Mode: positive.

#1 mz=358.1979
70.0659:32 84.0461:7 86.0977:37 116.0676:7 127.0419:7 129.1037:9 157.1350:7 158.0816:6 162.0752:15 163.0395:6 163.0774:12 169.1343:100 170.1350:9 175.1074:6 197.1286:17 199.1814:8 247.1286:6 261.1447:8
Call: C16H28N3O6+; most likely C16H27N3O6 as [M+H]+. No structure assigned. (p = 0.95). Retention 93 s.
Peaks:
261.1447 C11H21N2O5+ (C5H7NO lost)
247.1286 C10H19N2O5+
199.1814 C11H23N2O+
197.1286 C10H17N2O2+
169.1343 C9H17N2O+
163.0395 C9H7O3+
158.0816 C7H12NO3+
157.1350 C8H17N2O+
129.1037 C6H13N2O+
86.0977 C5H12N+
70.0659 C4H8N+

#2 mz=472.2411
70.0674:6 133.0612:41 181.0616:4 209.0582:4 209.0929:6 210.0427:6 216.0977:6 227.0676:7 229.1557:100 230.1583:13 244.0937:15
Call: Composition C20H34N5O8+; not identified further. (p = 1.00). Retention 97 s.
Peaks:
244.0937 C9H14N3O5+
229.1557 C11H21N2O3+
227.0676 C9H11N2O5+
216.0977 C8H14N3O4+
209.0929 C10H13N2O3+
181.0616 C8H9N2O3+
133.0612 C4H9N2O3+

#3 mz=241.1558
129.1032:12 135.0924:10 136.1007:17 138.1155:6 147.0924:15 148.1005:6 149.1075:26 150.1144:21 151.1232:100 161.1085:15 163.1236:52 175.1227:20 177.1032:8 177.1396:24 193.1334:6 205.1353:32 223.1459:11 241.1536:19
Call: C12H21N2O3+; most likely C12H20N2O3 as [M+H]+. No structure assigned. (p = 0.97). Retention 100 s.
Peaks:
241.1536 precursor
223.1459 C12H19N2O2+ (H2O lost)
205.1353 C12H17N2O+ (2 H2O lost)
193.1334 C11H17N2O+ (CH4O2 lost)
177.1396 C11H17N2+ (CH2O2 + H2O lost)
177.1032 C10H13N2O+ (C2H8O2 lost)
163.1236 C10H15N2+ (C2H6O3 lost)
161.1085 C10H13N2+ (C2H8O3 lost)
151.1232 C9H15N2+ (C3H6O3 lost)
149.1075 C9H13N2+ (C3H8O3 lost)
147.0924 C9H11N2+ (C3H10O3 lost)
136.1007 C8H12N2+•
135.0924 C8H11N2+
129.1032 C6H13N2O+

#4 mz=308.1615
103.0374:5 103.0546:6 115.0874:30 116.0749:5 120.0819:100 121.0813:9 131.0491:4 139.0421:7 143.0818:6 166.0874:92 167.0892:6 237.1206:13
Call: C15H22N3O4+; most likely C15H21N3O4 as [M+H]+. No structure assigned. (p = 0.95). Retention 100 s.
Peaks:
166.0874 C9H12NO2+
143.0818 C6H11N2O2+
131.0491 C9H7O+
115.0874 C5H11N2O+
103.0546 C8H7+

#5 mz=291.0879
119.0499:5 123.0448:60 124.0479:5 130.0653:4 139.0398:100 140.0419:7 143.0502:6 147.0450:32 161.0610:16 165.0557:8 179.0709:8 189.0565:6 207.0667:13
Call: [M+H]+, C15H14O6, Oc1cc(O)c2c(c1)OC(c1ccc(O)c(O)c1)C(O)C2, epicatechin [level 2] Ambiguous: 3`,4,4`,5,7-Pentahydroxyflavan (Oc1cc(O)c2c(c1)OC(c1ccc(O)c(O)c1)CC2O) fits too. Belongs to Flavonoids. Retention 101 s.
Peaks:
207.0667 C11H11O4+ (C4H4O2 lost)
189.0565 C11H9O3+
179.0709 C10H11O3+
165.0557 C9H9O3+
161.0610 C10H9O2+
147.0450 C9H7O2+
143.0502 C10H7O+
139.0398 C7H7O3+
123.0448 C7H7O2+
119.0499 C8H7O+

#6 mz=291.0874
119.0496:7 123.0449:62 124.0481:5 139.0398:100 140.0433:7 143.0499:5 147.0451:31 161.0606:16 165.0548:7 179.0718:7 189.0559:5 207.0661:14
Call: [M+H]+ of epicatechin (C15H14O6); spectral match. Oc1cc(C2Oc3cc(O)cc(O)c3CC2O)ccc1O The spectrum does not separate it from 3`,4,4`,5,7-Pentahydroxyflavan (Oc1cc(O)c2c(c1)OC(c1ccc(O)c(O)c1)CC2O). Retention 103 s.
Peaks:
207.0661 C11H11O4+ (C4H4O2 lost)
189.0559 C11H9O3+
179.0718 C10H11O3+
165.0548 C9H9O3+
161.0606 C10H9O2+
147.0451 C9H7O2+
143.0499 C10H7O+
139.0398 C7H7O3+
123.0449 C7H7O2+
119.0496 C8H7O+

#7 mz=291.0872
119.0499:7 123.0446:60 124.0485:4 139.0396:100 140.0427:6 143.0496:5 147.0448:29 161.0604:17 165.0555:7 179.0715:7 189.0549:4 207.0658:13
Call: Level 2: epicatechin | C15H14O6 | [M+H]+ | c12cc(O)cc(O)c1CC(O)C(c1ccc(O)c(O)c1)O2 Ambiguous: 3`,4,4`,5,7-Pentahydroxyflavan (Oc1cc(O)c2c(c1)OC(c1ccc(O)c(O)c1)CC2O) fits too. Class: Flavonoids. Retention 108 s.
Peaks:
207.0658 C11H11O4+ (C4H4O2 lost)
189.0549 C11H9O3+
179.0715 C10H11O3+
165.0555 C9H9O3+
161.0604 C10H9O2+
147.0448 C9H7O2+
143.0496 C10H7O+
139.0396 C7H7O3+
123.0446 C7H7O2+
119.0499 C8H7O+

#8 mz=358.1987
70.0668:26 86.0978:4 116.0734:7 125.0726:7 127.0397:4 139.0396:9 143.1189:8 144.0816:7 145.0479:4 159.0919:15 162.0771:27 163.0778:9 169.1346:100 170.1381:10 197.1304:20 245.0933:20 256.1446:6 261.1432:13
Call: C16H28N3O6+; most likely C16H27N3O6 as [M+H]+. No structure assigned. (p = 0.95). Retention 108 s.
Peaks:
256.1446 C15H18N3O+
245.0933 C13H13N2O3+
197.1304 C10H17N2O2+
169.1346 C9H17N2O+
162.0771 C6H12NO4+
159.0919 C10H11N2+
144.0816 C10H10N+
143.1189 C7H15N2O+
139.0396 C7H7O3+
127.0397 C6H7O3+
86.0978 C5H12N+

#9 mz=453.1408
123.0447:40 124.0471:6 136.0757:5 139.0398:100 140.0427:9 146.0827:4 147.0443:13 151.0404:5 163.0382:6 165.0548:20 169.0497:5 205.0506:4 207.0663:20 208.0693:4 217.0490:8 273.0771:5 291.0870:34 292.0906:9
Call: C21H25O11+; most likely C21H24O11 as [M+H]+. No structure assigned. Class: Flavonoids. (p = 0.97). Retention 110 s.
Structure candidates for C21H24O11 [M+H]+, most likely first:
Catechin 7-O-glucopyranoside, OCC1OC(Oc2cc(O)c3c(c2)OC(c2ccc(O)c(O)c2)C(O)C3)C(O)C(O)C1O 0.50
Catechin-5-O-glucoside, OCC1OC(Oc2cc(O)cc3c2CC(O)C(c2ccc(O)c(O)c2)O3)C(O)C(O)C1O 0.17
Catechin 4'-O-glucopyranoside, OCC1OC(Oc2ccc(C3Oc4cc(O)cc(O)c4CC3O)cc2O)C(O)C(O)C1O 0.07
Catechin 3'-glucoside, OCC1OC(Oc2cc(C3Oc4cc(O)cc(O)c4CC3O)ccc2O)C(O)C(O)C1O 0.05
other 0.21
Peaks:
291.0870 C15H15O6+
273.0771 C15H13O5+
207.0663 C11H11O4+
205.0506 C11H9O4+
169.0497 C8H9O4+
165.0548 C9H9O3+
151.0404 C8H7O3+
147.0443 C9H7O2+
139.0398 C7H7O3+
123.0447 C7H7O2+

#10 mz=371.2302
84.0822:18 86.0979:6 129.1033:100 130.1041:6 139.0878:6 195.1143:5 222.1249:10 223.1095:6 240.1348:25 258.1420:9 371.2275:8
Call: Composition C17H31N4O5+; not identified further. (p = 1.00). Retention 111 s.
Structure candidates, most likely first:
Glu-Lys-Leu, CC(C)CC(NC(=O)C(CCCCN)NC(=O)C(N)CCC(=O)O)C(=O)O as [M+H-H2O]+ 0.06
CC(C)CC(NC(=O)C(CCCCN)NC(=O)C1CCC(=O)N1)C(=O)O as [M+H]+ (in silico) 0.04
Glu-Lys-Ile, CCC(C)C(NC(=O)C(CCCCN)NC(=O)C(N)CCC(=O)O)C(=O)O as [M+H-H2O]+ 0.04
other 0.86
Peaks:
371.2275 precursor
240.1348 C11H18N3O3+
223.1095 C11H15N2O3+
222.1249 C11H16N3O2+
195.1143 C10H15N2O2+
139.0878 C7H11N2O+
129.1033 C6H13N2O+
84.0822 C5H10N+

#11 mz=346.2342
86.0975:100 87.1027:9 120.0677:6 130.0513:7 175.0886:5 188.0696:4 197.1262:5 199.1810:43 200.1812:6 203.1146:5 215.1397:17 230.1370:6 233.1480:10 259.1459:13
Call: C16H32N3O5+; most likely C16H31N3O5 as [M+H]+. No structure assigned. (p = 0.94). Retention 113 s.
Peaks:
215.1397 C10H19N2O3+
199.1810 C11H23N2O+
130.0513 C5H8NO3+
86.0975 C5H12N+

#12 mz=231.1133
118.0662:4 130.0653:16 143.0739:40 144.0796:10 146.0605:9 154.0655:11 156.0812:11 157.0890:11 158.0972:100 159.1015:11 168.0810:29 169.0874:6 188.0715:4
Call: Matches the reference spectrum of Tetrahydroharman-3-carboxylic acid. Formula C13H14N2O2, ion [M+H]+, structure CC1NC(C(=O)O)Cc2c1[nH]c1ccccc21. Retention 113 s.
Peaks:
188.0715 C11H10NO2+ (C2H5N lost)
168.0810 C12H10N+ (CH5NO2 lost)
158.0972 C11H12N+ (C2H3NO2 lost)
157.0890 C11H11N+•
156.0812 C11H10N+ (C2H5NO2 lost)
154.0655 C11H8N+ (C2H7NO2 lost)
146.0605 C9H8NO+ (C4H7NO lost)
143.0739 C10H9N+•
130.0653 C9H8N+ indolylmethyl (quinolinium)
118.0662 C8H8N+

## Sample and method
Source given for the study: food metagenome
Mass spectrometer: maXis
Study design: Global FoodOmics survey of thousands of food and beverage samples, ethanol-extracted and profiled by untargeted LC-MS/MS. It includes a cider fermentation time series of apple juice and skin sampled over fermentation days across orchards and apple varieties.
Extract: ethanol-water
Method: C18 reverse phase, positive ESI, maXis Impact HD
Material: beverage
Project: GFOP - Food - Plate1-26;28
